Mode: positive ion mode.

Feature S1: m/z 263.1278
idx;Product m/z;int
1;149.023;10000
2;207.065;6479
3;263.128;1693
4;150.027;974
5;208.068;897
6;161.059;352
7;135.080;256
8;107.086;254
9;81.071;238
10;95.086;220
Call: Composition C15H19O4+; not identified further. Observed at 4.4 min.
Annotated peaks: 263.128 C15H19O4+ precursor; 207.065 C11H11O4+ (C4H8 lost); 149.023 C8H5O3+

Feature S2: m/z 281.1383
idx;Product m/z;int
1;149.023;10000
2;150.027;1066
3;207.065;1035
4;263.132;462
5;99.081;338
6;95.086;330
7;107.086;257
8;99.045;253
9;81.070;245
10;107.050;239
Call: Level 3: related to the [M+H]+ ion of Dibutyl phthalate, CCCCOC(=O)c1ccccc1C(=O)OCCCC, with +O -CH2 (+1.9793 Da). Likely C15H20O5, observed as [M+H]+. The link is tentative. Observed at 4.4 min.
Annotated peaks: 207.065 C11H11O4+ (C4H10O lost); 149.023 C8H5O3+

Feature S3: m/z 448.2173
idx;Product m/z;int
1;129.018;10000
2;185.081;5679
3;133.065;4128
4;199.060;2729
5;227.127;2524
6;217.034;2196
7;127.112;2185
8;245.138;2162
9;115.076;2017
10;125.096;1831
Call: Likely formula C20H30O10 ([M+NH4]+, ion C20H34NO10+). Observed at 4.4 min.
Annotated peaks: 245.138 C12H21O5+; 227.127 C12H19O4+; 217.034 C8H9O7+; 199.060 C9H11O5+; 185.081 C9H13O4+; 133.065 C9H9O+; 129.018 C5H5O4+; 127.112 C8H15O+; 115.076 C6H11O2+

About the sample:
Study organism: Bike
Mass spectrometer: Q Exactive
Study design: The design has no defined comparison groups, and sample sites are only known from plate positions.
Preparation in this study: Surfaces swabbed with prewashed 50% ethanol swabs; data-dependent MS/MS on a Q Exactive.
Material: swab of bike, helmet or lock surface
Extract: 50% ethanol swab
Setting: bike and helmet surfaces
Title: Wide MS Course Human Habitat Group 1
Repository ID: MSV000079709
